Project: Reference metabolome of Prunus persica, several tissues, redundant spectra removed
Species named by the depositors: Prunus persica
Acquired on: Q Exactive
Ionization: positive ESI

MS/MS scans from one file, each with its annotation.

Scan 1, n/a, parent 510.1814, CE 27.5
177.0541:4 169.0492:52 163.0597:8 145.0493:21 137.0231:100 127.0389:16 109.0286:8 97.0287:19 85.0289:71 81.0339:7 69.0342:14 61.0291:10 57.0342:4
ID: Composition C20H32NO14+; not identified further.
Peak assignments: 177.0541: C10H9O3+; 169.0492: C8H9O4+; 163.0597: C6H11O5+; 145.0493: C6H9O4+; 137.0231: C7H5O3+; 127.0389: C6H7O3+; 109.0286: C6H5O2+; 97.0287: C5H5O2+; 85.0289: C4H5O2+; 81.0339: C5H5O+; 69.0342: C4H5O+; 61.0291: C2H5O2+; 57.0342: C3H5O+

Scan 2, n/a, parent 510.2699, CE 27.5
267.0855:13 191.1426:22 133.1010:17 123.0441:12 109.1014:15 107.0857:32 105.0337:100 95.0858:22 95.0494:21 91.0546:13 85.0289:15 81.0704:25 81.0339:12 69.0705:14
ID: Likely formula C26H36O9 ([M+NH4]+, ion C26H40NO9+).
Peak assignments: 191.1426: C13H19O+; 133.1010: C10H13+; 123.0441: C7H7O2+; 109.1014: C8H13+; 107.0857: C8H11+; 105.0337: C7H5O+; 95.0858: C7H11+; 95.0494: C6H7O+; 91.0546: C7H7+; 85.0289: C4H5O2+; 81.0704: C6H9+; 81.0339: C5H5O+; 69.0705: C5H9+

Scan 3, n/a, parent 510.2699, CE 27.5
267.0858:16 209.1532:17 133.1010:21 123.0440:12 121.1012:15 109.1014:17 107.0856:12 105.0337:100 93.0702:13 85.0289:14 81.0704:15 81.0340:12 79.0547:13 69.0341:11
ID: Likely formula C26H36O9 ([M+NH4]+, ion C26H40NO9+).
Peak assignments: 267.0858: C13H15O6+; 209.1532: C13H21O2+; 133.1010: C10H13+; 123.0440: C7H7O2+; 121.1012: C9H13+; 109.1014: C8H13+; 107.0856: C8H11+; 105.0337: C7H5O+; 93.0702: C7H9+; 85.0289: C4H5O2+; 81.0704: C6H9+; 81.0340: C5H5O+; 79.0547: C6H7+; 69.0341: C4H5O+

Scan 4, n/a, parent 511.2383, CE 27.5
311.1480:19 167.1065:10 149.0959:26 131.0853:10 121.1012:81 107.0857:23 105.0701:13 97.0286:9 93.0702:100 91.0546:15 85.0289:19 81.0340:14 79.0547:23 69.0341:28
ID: Likely formula C22H38O13 ([M+H]+, ion C22H39O13+).
Peak assignments: 167.1065: C10H15O2+; 149.0959: C10H13O+; 131.0853: C10H11+; 121.1012: C9H13+; 107.0857: C8H11+; 105.0701: C8H9+; 97.0286: C5H5O2+; 93.0702: C7H9+; 91.0546: C7H7+; 85.0289: C4H5O2+; 81.0340: C5H5O+; 79.0547: C6H7+; 69.0341: C4H5O+

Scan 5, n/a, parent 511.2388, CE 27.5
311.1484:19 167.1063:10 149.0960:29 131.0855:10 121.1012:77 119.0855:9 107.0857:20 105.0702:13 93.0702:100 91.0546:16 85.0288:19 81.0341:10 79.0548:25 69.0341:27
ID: Likely formula C22H38O13 ([M+H]+, ion C22H39O13+).
Peak assignments: 167.1063: C10H15O2+; 149.0960: C10H13O+; 131.0855: C10H11+; 121.1012: C9H13+; 119.0855: C9H11+; 107.0857: C8H11+; 105.0702: C8H9+; 93.0702: C7H9+; 91.0546: C7H7+; 85.0288: C4H5O2+; 81.0341: C5H5O+; 79.0548: C6H7+; 69.0341: C4H5O+

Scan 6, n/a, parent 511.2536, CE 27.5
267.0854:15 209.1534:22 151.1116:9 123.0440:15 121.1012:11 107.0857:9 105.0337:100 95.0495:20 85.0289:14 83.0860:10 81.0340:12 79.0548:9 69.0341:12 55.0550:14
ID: Composition C26H39O10+; not identified further.
Peak assignments: 209.1534: C13H21O2+; 151.1116: C10H15O+; 123.0440: C7H7O2+; 121.1012: C9H13+; 107.0857: C8H11+; 105.0337: C7H5O+; 95.0495: C6H7O+; 85.0289: C4H5O2+; 83.0860: C6H11+; 81.0340: C5H5O+; 79.0548: C6H7+; 69.0341: C4H5O+; 55.0550: C4H7+

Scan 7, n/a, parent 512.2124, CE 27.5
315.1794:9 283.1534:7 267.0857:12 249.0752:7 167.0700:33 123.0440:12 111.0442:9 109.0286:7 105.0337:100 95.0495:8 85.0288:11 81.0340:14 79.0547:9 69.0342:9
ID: Likely formula C24H30O11 ([M+NH4]+, ion C24H34NO11+).
Peak assignments: 315.1794: C16H27O6+; 283.1534: C15H23O5+; 267.0857: C13H15O6+; 249.0752: C13H13O5+; 167.0700: C9H11O3+; 123.0440: C7H7O2+; 111.0442: C6H7O2+; 109.0286: C6H5O2+; 105.0337: C7H5O+; 95.0495: C6H7O+; 85.0288: C4H5O2+; 81.0340: C5H5O+; 79.0547: C6H7+; 69.0342: C4H5O+

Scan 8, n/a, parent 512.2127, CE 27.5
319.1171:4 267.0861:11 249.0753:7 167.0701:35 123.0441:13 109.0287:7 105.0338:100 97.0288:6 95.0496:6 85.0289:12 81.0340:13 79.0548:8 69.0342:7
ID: Likely formula C24H30O11 ([M+NH4]+, ion C24H34NO11+).
Peak assignments: 319.1171: C17H19O6+; 267.0861: C13H15O6+; 249.0753: C13H13O5+; 167.0701: C9H11O3+; 123.0441: C7H7O2+; 109.0287: C6H5O2+; 105.0338: C7H5O+; 97.0288: C5H5O2+; 95.0496: C6H7O+; 85.0289: C4H5O2+; 81.0340: C5H5O+; 79.0548: C6H7+; 69.0342: C4H5O+

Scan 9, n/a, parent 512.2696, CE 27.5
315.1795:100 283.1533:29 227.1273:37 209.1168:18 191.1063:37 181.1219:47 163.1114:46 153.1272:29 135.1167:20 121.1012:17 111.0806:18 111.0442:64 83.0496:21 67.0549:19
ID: Likely formula C22H38O12 ([M+NH4]+, ion C22H42NO12+).
Peak assignments: 315.1795: C16H27O6+; 227.1273: C12H19O4+; 209.1168: C12H17O3+; 191.1063: C12H15O2+; 181.1219: C11H17O2+; 163.1114: C11H15O+; 153.1272: C10H17O+; 135.1167: C10H15+; 121.1012: C9H13+; 111.0806: C7H11O+; 111.0442: C6H7O2+; 83.0496: C5H7O+; 67.0549: C5H7+

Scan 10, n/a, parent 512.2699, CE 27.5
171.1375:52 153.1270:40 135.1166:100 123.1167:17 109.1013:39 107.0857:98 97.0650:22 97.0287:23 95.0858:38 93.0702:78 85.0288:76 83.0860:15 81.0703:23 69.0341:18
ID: Likely formula C22H38O12 ([M+NH4]+, ion C22H42NO12+).
Peak assignments: 171.1375: C10H19O2+; 153.1270: C10H17O+; 135.1166: C10H15+; 123.1167: C9H15+; 109.1013: C8H13+; 107.0857: C8H11+; 97.0650: C6H9O+; 97.0287: C5H5O2+; 95.0858: C7H11+; 93.0702: C7H9+; 85.0288: C4H5O2+; 83.0860: C6H11+; 81.0703: C6H9+; 69.0341: C4H5O+

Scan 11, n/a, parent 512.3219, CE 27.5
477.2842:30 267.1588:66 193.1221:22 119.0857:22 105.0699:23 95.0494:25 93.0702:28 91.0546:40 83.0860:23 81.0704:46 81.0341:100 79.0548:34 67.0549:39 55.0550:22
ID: Likely formula C27H42O8 ([M+NH4]+, ion C27H46NO8+).
Peak assignments: 477.2842: C27H41O7+; 267.1588: C15H23O4+; 193.1221: C12H17O2+; 119.0857: C9H11+; 105.0699: C8H9+; 95.0494: C6H7O+; 93.0702: C7H9+; 91.0546: C7H7+; 83.0860: C6H11+; 81.0704: C6H9+; 81.0341: C5H5O+; 79.0548: C6H7+; 67.0549: C5H7+; 55.0550: C4H7+

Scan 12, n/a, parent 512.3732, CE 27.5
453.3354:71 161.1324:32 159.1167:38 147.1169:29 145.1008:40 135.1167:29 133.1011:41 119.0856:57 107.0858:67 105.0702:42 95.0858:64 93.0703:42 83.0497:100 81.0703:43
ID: Composition C32H50NO4+; not identified further. Class: Prenol lipids.
Peak assignments: 453.3354: C30H45O3+; 161.1324: C12H17+; 159.1167: C12H15+; 147.1169: C11H15+; 145.1008: C11H13+; 135.1167: C10H15+; 133.1011: C10H13+; 119.0856: C9H11+; 107.0858: C8H11+; 105.0702: C8H9+; 95.0858: C7H11+; 93.0703: C7H9+; 83.0497: C5H7O+; 81.0703: C6H9+
